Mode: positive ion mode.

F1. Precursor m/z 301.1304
82.0524 (86)
83.0603 (67) [C4H7N2+]
107.0490 (26)
110.0712 (1000) [C5H8N3+]
136.0758 (210) [C8H10NO+]
166.0613 (69) [C7H8N3O2+]
167.0565 (28)
228.1139 (116) [C13H14N3O+ (loss of C2H3NO2)]
273.1361 (35)
301.1311 (100) [precursor]
Ion C15H17N4O3+, likely [M+H]+ of C15H16N4O3; structure open. Likely class: Carboxylic acids and derivatives. Confidence 0.93. Eluted at 75 s.
Ranked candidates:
  0.19 O=C1NC(Cc2cnc[nH]2)C(=O)NC1Cc1ccc(O)cc1 as [M+H]+ (in silico)
  0.05 YH dipeptide, NC(Cc1ccc(O)cc1)C(=O)NC(Cc1cnc[nH]1)C(=O)O as [M+H-H2O]+
  0.76 not listed

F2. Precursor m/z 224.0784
55.9343 (64)
56.9646 (68)
98.0597 (73) [C5H8NO+]
109.1010 (57)
137.0458 (66) [C5H5N4O+ (loss of C3H5NO2)]
138.0488 (65)
153.0408 (198) [C5H5N4O2+ (loss of C3H5NO)]
164.0568 (1000) [C6H6N5O+ (loss of C2H4O2)]
191.0439 (75)
192.0517 (102) [C7H6N5O2+ (loss of CH4O)]
Ion C8H10N5O3+, likely [M+H]+ of C8H9N5O3; structure open. Confidence 0.91. Eluted at 75 s.

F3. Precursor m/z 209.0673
55.0177 (132) [C3H3O+]
73.0281 (93) [C3H5O2+]
94.0398 (14)
110.0347 (19)
119.0351 (11)
137.0456 (1000) [C5H5N4O+ (loss of C3H4O2)]
209.0671 (124) [precursor]
Ion C8H9N4O3+, likely [M+H]+ of C8H8N4O3; structure open. Likely class: Imidazopyrimidines. Confidence 0.99. Eluted at 76 s.
Ranked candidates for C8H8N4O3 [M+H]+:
  0.48 3-(6-oxo-1H-purin-9-yl)propanoic acid, O=C(O)CCn1cnc2c(=O)[nH]cnc21
  0.52 not listed

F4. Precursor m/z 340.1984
86.0963 (134) [C5H12N+]
110.0712 (1000) [C5H8N3+]
166.0615 (191) [C7H8N3O2+]
178.1341 (64) [C10H16N3+]
179.1180 (75)
209.1037 (80) [C9H13N4O2+]
223.1562 (82) [C11H19N4O+]
227.1146 (258) [C9H15N4O3+]
234.1241 (80)
251.1507 (153) [C12H19N4O2+ (loss of C3H7NO2)]
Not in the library, but it fragments like Histidinyl-Leucine (CC(C)CC(NC(=O)C(N)Cc1c[nH]cn1)C(=O)O) offset by +71.0371 = +C3H5NO. 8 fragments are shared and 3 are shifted. Formula C15H25N5O4, [M+H]+. The formula is firmer than the structure. Eluted at 76 s.

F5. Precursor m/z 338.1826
70.0649 (141) [C4H8N+]
136.0616 (98) [C5H6N5+]
167.1179 (298) [C9H15N2O+]
194.1287 (189) [C10H16N3O+]
195.1128 (1000) [C10H15N2O2+]
220.0832 (258) [C9H10N5O2+]
232.0835 (134) [C12H12N2O3+•]
250.0938 (135) [C10H12N5O3+ (loss of C5H12O)]
296.0997 (131)
338.1832 (214) [precursor]
Tentative composition C15H24N5O4+. Confidence 0.78. Eluted at 77 s.

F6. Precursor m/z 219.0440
58.9950 (134) [C2H3S+]
70.0286 (1000) [C3H4NO+]
72.0808 (36)
86.9898 (39)
88.0214 (72) [C3H6NS+]
98.0059 (89) [C4H4NS+]
116.0165 (603) [C4H6NOS+]
150.1109 (95)
173.0386 (112) [C6H9N2O2S+ (loss of CH2O2)]
219.0440 (54) [precursor]
Ion C7H11N2O4S+, likely [M+H]+ of C7H10N2O4S; structure open. Likely class: Carboxylic acids and derivatives. Confidence 0.75. Eluted at 81 s.

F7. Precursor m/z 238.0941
55.9342 (59)
124.0503 (96) [C5H6N3O+]
128.9508 (34)
149.0457 (71) [C6H5N4O+ (loss of C3H7NO2)]
167.0564 (85) [C6H7N4O2+ (loss of C3H5NO)]
175.0867 (40)
192.0880 (1000) [C8H10N5O+ (loss of CH2O2)]
193.0971 (119)
220.0831 (32)
238.0939 (142) [precursor]
Ion C9H12N5O3+, likely [M+H]+ of C9H11N5O3; structure open. Confidence 0.96. Eluted at 84 s.

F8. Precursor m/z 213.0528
55.0541 (130) [C4H7+]
67.0541 (29)
70.0650 (36)
71.0490 (166) [C4H7O+]
81.0697 (28)
83.0490 (195) [C5H7O+]
84.0442 (29)
95.0854 (27)
112.9997 (1000)
125.0709 (131)
The ion is C11H10NaO3+. This ion alone may not settle the call. Confidence 0.94. Eluted at 84 s.

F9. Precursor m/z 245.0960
70.0652 (188) [C4H8N+]
74.0601 (20)
84.0445 (53) [C4H6NO+]
102.0550 (22)
125.0710 (1000) [C6H9N2O+]
153.0659 (23)
153.1023 (173) [C8H13N2O+ (loss of C2H4O2S)]
181.0973 (1000) [C9H13N2O2+ (loss of CH4OS)]
227.0851 (15)
245.0959 (23) [precursor]
Ion C10H17N2O3S+, likely [M+H]+ of C10H16N2O3S; structure open. Confidence 0.95. Eluted at 87 s.
Ranked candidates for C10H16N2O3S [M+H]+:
  0.49 Cyclo(L-Pro-OMet), C[S+]([O-])CCC1NC(=O)C2CCCN2C1=O
  0.51 not listed

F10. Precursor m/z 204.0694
55.9343 (92)
56.0494 (1000) [C3H6N+]
73.0105 (202) [C3H5S+]
82.0650 (63) [C5H8N+]
86.0599 (47) [C4H8NO+]
90.0371 (97) [C3H8NS+]
102.0549 (45) [C4H8NO2+]
124.0757 (180) [C7H10NO+ (loss of CH4O2S)]
131.9505 (79)
158.0636 (127) [C7H12NOS+ (loss of CH2O2)]
The ion is C8H14NO3S+. Likely class: Carboxylic acids and derivatives. Confidence 0.99. Eluted at 90 s.

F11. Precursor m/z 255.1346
72.0810 (54) [C4H10N+]
73.0287 (98) [C3H5O2+]
85.0288 (144) [C4H5O2+]
98.0970 (1000) [C6H12N+]
123.0561 (575) [C6H7N2O+]
138.0670 (74)
144.1030 (953)
171.1145 (98)
197.0937 (55)
255.1366 (201) [precursor]
The ion is C12H19N2O4+. Likely class: Carboxylic acids and derivatives. Confidence 0.94. Eluted at 91 s.

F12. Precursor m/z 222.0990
93.0449 (35)
120.0559 (24)
121.0398 (1000) [C6H5N2O+]
139.0504 (16)
146.0352 (68) [C7H4N3O+ (loss of C2H8N2O)]
151.0617 (16)
163.0617 (708) [C7H7N4O+ (loss of C2H5NO)]
180.0884 (108) [C7H10N5O+ (loss of C2H2O)]
181.0723 (323) [C7H9N4O2+ (loss of C2H3N)]
222.0990 (21) [precursor]
The ion is C9H12N5O2+. Confidence 1.00. Eluted at 92 s.

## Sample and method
Species: Burkholderia
Instrument: Orbitrap ID-X
This injection: extract: butanol; medium: M20; method: Orbitrap ID-X LC-MS/MS
Title: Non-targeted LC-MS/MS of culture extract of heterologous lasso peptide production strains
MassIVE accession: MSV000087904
